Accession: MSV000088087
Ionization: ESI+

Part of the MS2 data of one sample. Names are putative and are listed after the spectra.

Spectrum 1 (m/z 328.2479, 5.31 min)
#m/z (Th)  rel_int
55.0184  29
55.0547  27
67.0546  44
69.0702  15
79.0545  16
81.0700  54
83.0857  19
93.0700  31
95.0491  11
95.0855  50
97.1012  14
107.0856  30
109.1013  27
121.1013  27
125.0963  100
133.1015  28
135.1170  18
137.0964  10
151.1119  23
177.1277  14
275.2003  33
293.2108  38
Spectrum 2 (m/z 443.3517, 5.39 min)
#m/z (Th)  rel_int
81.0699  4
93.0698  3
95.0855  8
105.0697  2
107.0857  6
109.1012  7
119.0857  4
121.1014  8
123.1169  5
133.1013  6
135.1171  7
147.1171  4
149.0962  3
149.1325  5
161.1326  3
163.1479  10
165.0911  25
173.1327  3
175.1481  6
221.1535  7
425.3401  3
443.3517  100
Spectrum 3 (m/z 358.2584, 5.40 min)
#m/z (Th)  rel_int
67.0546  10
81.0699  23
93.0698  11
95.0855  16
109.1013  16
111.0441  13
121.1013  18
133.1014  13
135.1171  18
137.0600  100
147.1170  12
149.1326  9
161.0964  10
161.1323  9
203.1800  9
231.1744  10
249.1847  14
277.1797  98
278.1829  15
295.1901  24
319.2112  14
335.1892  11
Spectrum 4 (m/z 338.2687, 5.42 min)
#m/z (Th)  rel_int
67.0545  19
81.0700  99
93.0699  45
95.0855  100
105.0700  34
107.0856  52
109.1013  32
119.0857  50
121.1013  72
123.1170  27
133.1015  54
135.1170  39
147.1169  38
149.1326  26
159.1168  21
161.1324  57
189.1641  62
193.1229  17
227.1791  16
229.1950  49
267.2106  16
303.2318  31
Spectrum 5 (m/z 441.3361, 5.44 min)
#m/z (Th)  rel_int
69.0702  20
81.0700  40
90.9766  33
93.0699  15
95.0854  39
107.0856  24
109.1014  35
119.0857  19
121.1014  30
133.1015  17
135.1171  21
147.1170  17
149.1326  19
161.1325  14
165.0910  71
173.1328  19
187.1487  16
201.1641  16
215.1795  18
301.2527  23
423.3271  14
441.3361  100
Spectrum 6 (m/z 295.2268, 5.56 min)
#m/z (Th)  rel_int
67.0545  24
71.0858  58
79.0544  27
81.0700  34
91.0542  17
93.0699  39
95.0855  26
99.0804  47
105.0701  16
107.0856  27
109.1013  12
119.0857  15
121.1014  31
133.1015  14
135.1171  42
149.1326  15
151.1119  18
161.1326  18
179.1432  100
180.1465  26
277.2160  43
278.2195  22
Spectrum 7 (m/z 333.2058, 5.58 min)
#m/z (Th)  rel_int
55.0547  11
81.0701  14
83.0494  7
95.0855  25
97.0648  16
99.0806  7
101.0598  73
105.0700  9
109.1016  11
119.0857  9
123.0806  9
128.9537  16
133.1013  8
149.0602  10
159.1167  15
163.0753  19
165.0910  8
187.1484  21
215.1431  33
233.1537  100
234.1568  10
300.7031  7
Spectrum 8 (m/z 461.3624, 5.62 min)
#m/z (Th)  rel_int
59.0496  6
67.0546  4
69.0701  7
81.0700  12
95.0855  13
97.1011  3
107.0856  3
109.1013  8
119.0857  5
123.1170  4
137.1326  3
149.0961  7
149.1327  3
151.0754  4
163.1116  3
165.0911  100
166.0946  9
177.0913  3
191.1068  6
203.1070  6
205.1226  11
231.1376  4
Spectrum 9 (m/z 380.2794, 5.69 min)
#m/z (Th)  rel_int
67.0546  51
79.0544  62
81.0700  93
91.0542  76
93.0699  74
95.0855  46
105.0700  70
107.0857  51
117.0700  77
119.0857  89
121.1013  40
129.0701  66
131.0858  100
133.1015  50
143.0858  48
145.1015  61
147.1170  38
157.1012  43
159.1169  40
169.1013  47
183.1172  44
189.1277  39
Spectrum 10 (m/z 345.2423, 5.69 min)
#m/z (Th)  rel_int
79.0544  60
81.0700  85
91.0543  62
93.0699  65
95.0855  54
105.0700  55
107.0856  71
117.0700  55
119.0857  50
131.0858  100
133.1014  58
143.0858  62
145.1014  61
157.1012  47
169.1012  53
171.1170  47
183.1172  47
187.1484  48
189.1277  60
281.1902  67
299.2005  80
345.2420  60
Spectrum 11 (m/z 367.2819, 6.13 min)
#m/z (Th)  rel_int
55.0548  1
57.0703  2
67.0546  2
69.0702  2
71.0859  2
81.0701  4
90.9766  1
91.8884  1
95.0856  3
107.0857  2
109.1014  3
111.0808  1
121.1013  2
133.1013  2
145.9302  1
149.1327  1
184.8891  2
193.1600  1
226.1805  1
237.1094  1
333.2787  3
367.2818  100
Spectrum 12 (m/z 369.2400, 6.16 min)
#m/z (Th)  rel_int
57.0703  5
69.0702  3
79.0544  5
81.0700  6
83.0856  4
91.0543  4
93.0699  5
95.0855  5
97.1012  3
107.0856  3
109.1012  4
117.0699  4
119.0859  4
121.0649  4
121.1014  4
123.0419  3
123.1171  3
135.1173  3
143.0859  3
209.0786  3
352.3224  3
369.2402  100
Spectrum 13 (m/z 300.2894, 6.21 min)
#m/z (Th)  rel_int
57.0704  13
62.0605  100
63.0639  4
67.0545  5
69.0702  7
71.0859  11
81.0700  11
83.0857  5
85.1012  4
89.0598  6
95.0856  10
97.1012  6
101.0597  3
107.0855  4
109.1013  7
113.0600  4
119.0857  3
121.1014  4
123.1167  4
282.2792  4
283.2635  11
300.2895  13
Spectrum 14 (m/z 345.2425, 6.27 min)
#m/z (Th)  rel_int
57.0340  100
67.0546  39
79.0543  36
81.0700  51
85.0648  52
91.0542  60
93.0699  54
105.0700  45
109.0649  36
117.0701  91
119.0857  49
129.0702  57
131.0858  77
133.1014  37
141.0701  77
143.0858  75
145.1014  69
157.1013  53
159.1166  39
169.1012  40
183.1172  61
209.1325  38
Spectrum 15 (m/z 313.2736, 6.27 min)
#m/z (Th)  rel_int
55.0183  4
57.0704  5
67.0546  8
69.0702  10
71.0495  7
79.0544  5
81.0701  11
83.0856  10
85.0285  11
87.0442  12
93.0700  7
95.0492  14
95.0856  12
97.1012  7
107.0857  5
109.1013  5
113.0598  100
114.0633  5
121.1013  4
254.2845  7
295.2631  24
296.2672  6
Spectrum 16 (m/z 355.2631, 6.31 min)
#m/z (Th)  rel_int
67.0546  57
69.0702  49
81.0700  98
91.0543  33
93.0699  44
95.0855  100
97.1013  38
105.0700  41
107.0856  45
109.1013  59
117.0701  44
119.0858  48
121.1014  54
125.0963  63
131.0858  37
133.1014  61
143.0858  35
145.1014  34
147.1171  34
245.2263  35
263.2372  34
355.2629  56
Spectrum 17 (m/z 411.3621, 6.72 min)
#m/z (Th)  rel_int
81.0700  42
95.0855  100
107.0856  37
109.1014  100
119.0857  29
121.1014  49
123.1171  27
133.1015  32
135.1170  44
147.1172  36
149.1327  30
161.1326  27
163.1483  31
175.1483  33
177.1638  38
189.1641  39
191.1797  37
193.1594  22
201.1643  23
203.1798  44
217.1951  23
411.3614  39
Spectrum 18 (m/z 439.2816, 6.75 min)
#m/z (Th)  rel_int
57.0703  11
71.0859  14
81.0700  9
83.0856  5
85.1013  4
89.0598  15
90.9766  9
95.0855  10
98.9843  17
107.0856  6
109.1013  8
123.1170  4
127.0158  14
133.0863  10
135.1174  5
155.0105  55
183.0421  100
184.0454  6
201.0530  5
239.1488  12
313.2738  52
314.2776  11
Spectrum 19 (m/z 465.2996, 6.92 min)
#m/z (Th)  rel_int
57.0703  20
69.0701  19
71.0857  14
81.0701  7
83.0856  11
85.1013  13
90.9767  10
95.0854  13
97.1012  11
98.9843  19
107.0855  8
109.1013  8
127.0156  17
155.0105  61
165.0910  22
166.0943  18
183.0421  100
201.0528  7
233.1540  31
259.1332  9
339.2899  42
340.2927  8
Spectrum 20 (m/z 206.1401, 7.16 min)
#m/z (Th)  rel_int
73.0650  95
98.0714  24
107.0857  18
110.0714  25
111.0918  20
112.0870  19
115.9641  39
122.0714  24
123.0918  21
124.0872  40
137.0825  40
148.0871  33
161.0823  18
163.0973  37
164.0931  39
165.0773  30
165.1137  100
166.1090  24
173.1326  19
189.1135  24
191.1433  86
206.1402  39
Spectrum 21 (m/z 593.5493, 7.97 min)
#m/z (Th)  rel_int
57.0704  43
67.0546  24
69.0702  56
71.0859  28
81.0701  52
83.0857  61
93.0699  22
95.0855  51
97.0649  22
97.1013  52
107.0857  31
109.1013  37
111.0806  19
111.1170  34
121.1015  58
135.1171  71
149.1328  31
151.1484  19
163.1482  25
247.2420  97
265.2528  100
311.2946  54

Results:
1 (328.2479): The ion is C18H34NO4+.
Peak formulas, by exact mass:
  293.2108: C18H29O3+ loss of H2O + NH3
  275.2003: C18H27O2+ loss of 2 H2O + NH3
  177.1277: C12H17O+ loss of C6H17NO3
  151.1119: C10H15O+ loss of C8H19NO3
  137.0964: C9H13O+ loss of C9H21NO3
  135.1170: C10H15+ loss of C8H19NO4
  133.1015: C10H13+ loss of C8H21NO4
  125.0963: C8H13O+
  121.1013: C9H13+
  109.1013: C8H13+
  107.0856: C8H11+
  97.1012: C7H13+
  95.0855: C7H11+
  95.0491: C6H7O+
  93.0700: C7H9+
  83.0857: C6H11+
  81.0700: C6H9+
  79.0545: C6H7+
  69.0702: C5H9+
  67.0546: C5H7+
  55.0547: C4H7+
  55.0184: C3H3O+
2 (443.3517): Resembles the [M+H-H2O]+ spectrum of 24(S)-hydroxycholesterol (CC(C)C(O)CCC(C)C1CCC2C3CC=C4CC(O)CCC4(C)C3CCC12C, m/z 385.3465); the precursor differs by +C2H2O2. Ion formula C29H47O3+. The formula is firmer than the structure.
Peak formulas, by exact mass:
  443.3517: C29H47O3+ precursor
  221.1535: C14H21O2+
  175.1481: C13H19+
  173.1327: C13H17+
  165.0911: C10H13O2+
  163.1479: C12H19+
  161.1326: C12H17+
  149.1325: C11H17+
  147.1171: C11H15+
  135.1171: C10H15+
  133.1013: C10H13+
  123.1169: C9H15+
  121.1014: C9H13+
  119.0857: C9H11+
  109.1012: C8H13+
  107.0857: C8H11+
  105.0697: C8H9+
  95.0855: C7H11+
  93.0698: C7H9+
  81.0699: C6H9+
3 (358.2584): Ion C19H36NO5+, likely [M+NH4]+ of C19H32O5; structure open.
Possible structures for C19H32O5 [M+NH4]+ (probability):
  COC(=O)CCCCCCCCCCC1(OC)OC(=O)C(C)=C1C (38%)
  other (62%)
Peak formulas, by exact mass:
  295.1901: C17H27O4+ loss of C2H9NO
  277.1797: C17H25O3+ loss of C2H11NO2
  249.1847: C16H25O2+ loss of C3H11NO3
  231.1744: C16H23O+ loss of C3H13NO4
  161.1323: C12H17+ loss of C7H19NO5
  161.0964: C11H13O+ loss of C8H23NO4
  149.1326: C11H17+
  147.1170: C11H15+
  137.0600: C8H9O2+
  135.1171: C10H15+
  133.1014: C10H13+
  121.1013: C9H13+
  111.0441: C6H7O2+
  109.1013: C8H13+
  95.0855: C7H11+
  93.0698: C7H9+
  81.0699: C6H9+
  67.0546: C5H7+
4 (338.2687): The ion is C20H36NO3+.
Peak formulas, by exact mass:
  303.2318: C20H31O2+ loss of H2O + NH3
  267.2106: C20H27+ loss of H9NO3
  229.1950: C17H25+ loss of C3H11NO3
  227.1791: C17H23+ loss of C3H13NO3
  193.1229: C12H17O2+ loss of C8H19NO
  189.1641: C14H21+ loss of C6H15NO3
  161.1324: C12H17+ loss of C8H19NO3
  159.1168: C12H15+ loss of C8H21NO3
  149.1326: C11H17+ loss of C9H19NO3
  147.1169: C11H15+ loss of C9H21NO3
  135.1170: C10H15+
  133.1015: C10H13+
  123.1170: C9H15+
  121.1013: C9H13+
  119.0857: C9H11+
  109.1013: C8H13+
  107.0856: C8H11+
  105.0700: C8H9+
  95.0855: C7H11+
  93.0699: C7H9+
  81.0700: C6H9+
  67.0545: C5H7+
5 (441.3361): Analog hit: 24-oxocholesterol (LMST01010133) | CC(C)C(=O)CCC(C)C1CCC2C3CC=C4CC(O)CCC4(C)C3CCC12C | [M+H-H2O]+ | delta +58.0055 | +C2H2O2. That gives C29H45O3+. Treat the relationship as a lead only.
Peak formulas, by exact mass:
  441.3361: C29H45O3+ precursor
  423.3271: C29H43O2+ loss of H2O
  215.1795: C16H23+
  201.1641: C15H21+
  187.1487: C14H19+
  173.1328: C13H17+
  165.0910: C10H13O2+
  161.1325: C12H17+
  149.1326: C11H17+
  147.1170: C11H15+
  135.1171: C10H15+
  133.1015: C10H13+
  121.1014: C9H13+
  119.0857: C9H11+
  109.1014: C8H13+
  107.0856: C8H11+
  95.0854: C7H11+
  93.0699: C7H9+
  81.0700: C6H9+
  69.0702: C5H9+
6 (295.2268): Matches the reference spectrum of FA 18:3;O: C18H30O3, ion [M+H]+.
Peak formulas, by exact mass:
  277.2160: C18H29O2+ loss of H2O
  179.1432: C12H19O+ loss of C6H12O2
  161.1326: C12H17+ loss of C6H14O3
  151.1119: C10H15O+ loss of C8H16O2
  149.1326: C11H17+ loss of C7H14O3
  135.1171: C10H15+ loss of C8H16O3
  133.1015: C10H13+ loss of C8H18O3
  121.1014: C9H13+ loss of C9H18O3
  119.0857: C9H11+ loss of C9H20O3
  109.1013: C8H13+ loss of C10H18O3
  107.0856: C8H11+ loss of C10H20O3
  105.0701: C8H9+ loss of C10H22O3
  99.0804: C6H11O+ loss of C12H20O2
  95.0855: C7H11+
  93.0699: C7H9+
  91.0542: C7H7+
  81.0700: C6H9+
  79.0544: C6H7+
  71.0858: C5H11+
  67.0545: C5H7+
7 (333.2058): Ion C20H29O4+, likely [M+H]+ of C20H28O4; structure open.
Possible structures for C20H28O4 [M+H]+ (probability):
  CC=C(C)C(=O)OC1CCC(C)C2(C)CC3=C(CC12)OC(=O)C3C (6%)
  C=C1COC(=O)C12CC1CC(OC(=O)C(C)=CC)CC(C)C1(C)C2 (5%)
  CC=C(C)C(=O)OC1CC(C)C2(C)CC3=C(C)C(=O)OC3CC2C1 (5%)
  CC(C)=CC(=O)OC1CC(C)C2(C)CC3=C(C)C(=O)OC3CC2C1 (5%)
  CC=C(C)C(=O)OC1CCC2CC3OC(=O)C(C)=C3CC2(C)C1C (5%)
  other (74%)
Peak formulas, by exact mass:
  233.1537: C15H21O2+ loss of C5H8O2
  215.1431: C15H19O+ loss of C5H10O3
  187.1484: C14H19+ loss of C6H10O4
  165.0910: C10H13O2+ loss of C10H16O2
  163.0753: C10H11O2+ loss of C10H18O2
  159.1167: C12H15+ loss of C8H14O4
  149.0602: C9H9O2+ loss of C11H20O2
  133.1013: C10H13+
  123.0806: C8H11O+
  119.0857: C9H11+
  109.1016: C8H13+
  105.0700: C8H9+
  101.0598: C5H9O2+
  99.0806: C6H11O+
  97.0648: C6H9O+
  95.0855: C7H11+
  83.0494: C5H7O+
  81.0701: C6H9+
  55.0547: C4H7+
8 (461.3624): The ion is C29H49O4+.
Peak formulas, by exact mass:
  205.1226: C13H17O2+
  203.1070: C13H15O2+
  191.1068: C12H15O2+
  165.0911: C10H13O2+
  149.0961: C10H13O+
  123.1170: C9H15+
  119.0857: C9H11+
  109.1013: C8H13+
  95.0855: C7H11+
  81.0700: C6H9+
  69.0701: C5H9+
  59.0496: C3H7O+
9 (380.2794): Ion C22H38NO4+, likely [M+NH4]+ of C22H34O4; structure open.
Peak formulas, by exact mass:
  189.1277: C13H17O+ loss of C9H21NO3
  183.1172: C14H15+ loss of C8H23NO4
  169.1013: C13H13+
  159.1169: C12H15+
  157.1012: C12H13+
  147.1170: C11H15+
  145.1015: C11H13+
  143.0858: C11H11+
  133.1015: C10H13+
  131.0858: C10H11+
  129.0701: C10H9+
  121.1013: C9H13+
  119.0857: C9H11+
  117.0700: C9H9+
  107.0857: C8H11+
  105.0700: C8H9+
  95.0855: C7H11+
  93.0699: C7H9+
  91.0542: C7H7+
  81.0700: C6H9+
  79.0544: C6H7+
  67.0546: C5H7+
10 (345.2423): The ion is C22H33O3+.
Peak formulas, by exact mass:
  345.2420: C22H33O3+ precursor
  299.2005: C20H27O2+ loss of C2H6O
  281.1902: C20H25O+ loss of C2H8O2
  189.1277: C13H17O+ loss of C9H16O2
  187.1484: C14H19+ loss of C8H14O3
  183.1172: C14H15+ loss of C8H18O3
  171.1170: C13H15+ loss of C9H18O3
  169.1012: C13H13+ loss of C9H20O3
  157.1012: C12H13+ loss of C10H20O3
  145.1014: C11H13+
  143.0858: C11H11+
  133.1014: C10H13+
  131.0858: C10H11+
  119.0857: C9H11+
  117.0700: C9H9+
  107.0856: C8H11+
  105.0700: C8H9+
  95.0855: C7H11+
  93.0699: C7H9+
  91.0543: C7H7+
  81.0700: C6H9+
  79.0544: C6H7+
11 (367.2819): Ion C20H40NaO4+, likely [M+Na]+ of C20H40O4; structure open. Another ion of the same compound would help confirm this.
Peak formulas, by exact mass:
  367.2818: C20H40NaO4+ precursor
  149.1327: C11H17+
  133.1013: C10H13+
  121.1013: C9H13+
  111.0808: C7H11O+
  109.1014: C8H13+
  107.0857: C8H11+
  95.0856: C7H11+
  81.0701: C6H9+
  71.0859: C5H11+
  69.0702: C5H9+
  67.0546: C5H7+
  57.0703: C4H9+
  55.0548: C4H7+
12 (369.2400): Ion C22H34NaO3+, likely [M+Na]+ of C22H34O3; structure open.
Possible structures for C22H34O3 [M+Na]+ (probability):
  Ginkgolic acid, CCCCCCC=CCCCCCCCc1cccc(O)c1C(=O)O (18%)
  other (82%)
Peak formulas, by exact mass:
  369.2402: C22H34NaO3+ precursor
  143.0859: C11H11+
  135.1173: C10H15+
  123.1171: C9H15+
  123.0419: C5H8NaO2+
  121.1014: C9H13+
  121.0649: C8H9O+
  119.0859: C9H11+
  117.0699: C9H9+
  109.1012: C8H13+
  107.0856: C8H11+
  97.1012: C7H13+
  95.0855: C7H11+
  93.0699: C7H9+
  91.0543: C7H7+
  83.0856: C6H11+
  81.0700: C6H9+
  79.0544: C6H7+
  69.0702: C5H9+
  57.0703: C4H9+
13 (300.2894): [M+H]+ of NAE 16:0, C18H37NO2 (rule-based lipid annotation). Branching and the place of the chain on the backbone are not determined.
Peak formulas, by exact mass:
  300.2895: C18H38NO2+ precursor
  283.2635: C18H35O2+ loss of NH3
  109.1013: C8H13+ loss of C10H25NO2
  107.0855: C8H11+ loss of C10H27NO2
  97.1012: C7H13+
  95.0856: C7H11+
  83.0857: C6H11+
  81.0700: C6H9+
  71.0859: C5H11+
  69.0702: C5H9+
  67.0545: C5H7+
  62.0605: C2H8NO+
  57.0704: C4H9+
14 (345.2425): The ion is C22H33O3+.
Peak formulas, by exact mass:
  183.1172: C14H15+ loss of C8H18O3
  169.1012: C13H13+ loss of C9H20O3
  159.1166: C12H15+ loss of C10H18O3
  157.1013: C12H13+ loss of C10H20O3
  145.1014: C11H13+
  143.0858: C11H11+
  141.0701: C11H9+
  133.1014: C10H13+
  131.0858: C10H11+
  129.0702: C10H9+
  119.0857: C9H11+
  117.0701: C9H9+
  109.0649: C7H9O+
  105.0700: C8H9+
  93.0699: C7H9+
  91.0542: C7H7+
  85.0648: C5H9O+
  81.0700: C6H9+
  79.0543: C6H7+
  67.0546: C5H7+
  57.0340: C3H5O+
15 (313.2736): The ion is C19H37O3+.
Peak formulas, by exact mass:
  295.2631: C19H35O2+ loss of H2O
  121.1013: C9H13+ loss of C10H24O3
  113.0598: C6H9O2+
  109.1013: C8H13+
  107.0857: C8H11+
  97.1012: C7H13+
  95.0856: C7H11+
  95.0492: C6H7O+
  93.0700: C7H9+
  87.0442: C4H7O2+
  85.0285: C4H5O2+
  83.0856: C6H11+
  81.0701: C6H9+
  79.0544: C6H7+
  71.0495: C4H7O+
  69.0702: C5H9+
  67.0546: C5H7+
  57.0704: C4H9+
  55.0183: C3H3O+
16 (355.2631): Ion formula probably C24H35O2+.
Peak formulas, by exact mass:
  355.2629: C24H35O2+ precursor
  263.2372: C18H31O+ loss of C6H4O
  245.2263: C18H29+ loss of C6H6O2
  147.1171: C11H15+
  145.1014: C11H13+
  143.0858: C11H11+
  133.1014: C10H13+
  131.0858: C10H11+
  125.0963: C8H13O+
  121.1014: C9H13+
  119.0858: C9H11+
  117.0701: C9H9+
  109.1013: C8H13+
  107.0856: C8H11+
  105.0700: C8H9+
  97.1013: C7H13+
  95.0855: C7H11+
  93.0699: C7H9+
  91.0543: C7H7+
  81.0700: C6H9+
  69.0702: C5H9+
  67.0546: C5H7+
17 (411.3621): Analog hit: Katonic acid methyl ester | COC(=O)C1(C)CCC2(C)CCC3(C)C(=CCC4C5(C)CCC(O)C(C)(C)C5CCC43C)C2C1 | [M+H-H2O]+ | delta -42.0106 | -C2H2O. Ion formula C29H47O+. The formula is firmer than the structure.
Peak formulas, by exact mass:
  411.3614: C29H47O+ precursor
  217.1951: C16H25+ loss of C13H22O
  203.1798: C15H23+
  201.1643: C15H21+
  191.1797: C14H23+
  189.1641: C14H21+
  177.1638: C13H21+
  175.1483: C13H19+
  163.1483: C12H19+
  161.1326: C12H17+
  149.1327: C11H17+
  147.1172: C11H15+
  135.1170: C10H15+
  133.1015: C10H13+
  123.1171: C9H15+
  121.1014: C9H13+
  119.0857: C9H11+
  109.1014: C8H13+
  107.0856: C8H11+
  95.0855: C7H11+
  81.0700: C6H9+
18 (439.2816): Ion C21H44O7P+, likely [M+H]+ of C21H43O7P; structure open.
Possible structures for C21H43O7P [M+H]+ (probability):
  CCCCCCCCCCCCCCCC(=O)OCC(O)COP(=O)(O)OCC (48%)
  CCCCCCCCCCCCCCCC(=O)OCC(O)COP(=O)(OC)OC (10%)
  other (42%)
Peak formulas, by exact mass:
  313.2738: C19H37O3+ loss of C2H7O4P
  201.0530: C5H14O6P+
  183.0421: C5H12O5P+
  155.0105: C3H8O5P+
  135.1174: C10H15+
  133.0863: C6H13O3+
  127.0158: C2H8O4P+
  123.1170: C9H15+
  109.1013: C8H13+
  107.0856: C8H11+
  98.9843: H4O4P+
  95.0855: C7H11+
  89.0598: C4H9O2+
  85.1013: C6H13+
  83.0856: C6H11+
  81.0700: C6H9+
  71.0859: C5H11+
  57.0703: C4H9+
19 (465.2996): Ion C23H46O7P+, likely [M+H]+ of C23H45O7P; structure open. Likely class: Glycerophospholipids.
Possible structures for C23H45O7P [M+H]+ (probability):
  CCCCCCCCC=CCCCCCCCC(=O)OCC(O)COP(=O)(O)OCC (51%)
  CCCCCCCCC=CCCCCCCCC(=O)OCC(O)COP(=O)(OC)OC (10%)
  other (39%)
Peak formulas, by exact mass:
  339.2899: C21H39O3+ loss of C2H7O4P
  233.1540: C15H21O2+
  201.0528: C5H14O6P+
  183.0421: C5H12O5P+
  165.0910: C10H13O2+
  155.0105: C3H8O5P+
  127.0156: C2H8O4P+
  109.1013: C8H13+
  107.0855: C8H11+
  98.9843: H4O4P+
  97.1012: C7H13+
  95.0854: C7H11+
  85.1013: C6H13+
  83.0856: C6H11+
  81.0701: C6H9+
  71.0857: C5H11+
  69.0701: C5H9+
  57.0703: C4H9+
20 (206.1401): The ion is C10H16N5+. Another ion of the same compound would help confirm this.
Peak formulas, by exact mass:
  206.1402: C10H16N5+ precursor
  189.1135: C10H13N4+ loss of NH3
  166.1090: C7H12N5+ loss of C3H4
  165.1137: C8H13N4+ loss of C2H3N
  164.0931: C7H10N5+ loss of C3H6
  163.0973: C8H11N4+ loss of C2H5N
  161.0823: C8H9N4+ loss of C2H7N
  148.0871: C8H10N3+ loss of C2H6N2
  137.0825: C6H9N4+ loss of C4H7N
  124.0872: C6H10N3+ loss of C4H6N2
  123.0918: C7H11N2+ loss of C3H5N3
  122.0714: C6H8N3+ loss of C4H8N2
  112.0870: C5H10N3+ loss of C5H6N2
  111.0918: C6H11N2+ loss of C4H5N3
  110.0714: C5H8N3+ loss of C5H8N2
  98.0714: C4H8N3+ loss of C6H8N2
21 (593.5493): The ion is C38H73O4+.
Peak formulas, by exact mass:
  311.2946: C20H39O2+
  265.2528: C18H33O+
  247.2420: C18H31+
  163.1482: C12H19+
  151.1484: C11H19+
  149.1328: C11H17+
  135.1171: C10H15+
  121.1015: C9H13+
  111.1170: C8H15+
  111.0806: C7H11O+
  109.1013: C8H13+
  107.0857: C8H11+
  97.1013: C7H13+
  97.0649: C6H9O+
  95.0855: C7H11+
  93.0699: C7H9+
  83.0857: C6H11+
  81.0701: C6H9+
  71.0859: C5H11+
  69.0702: C5H9+
  67.0546: C5H7+
  57.0704: C4H9+
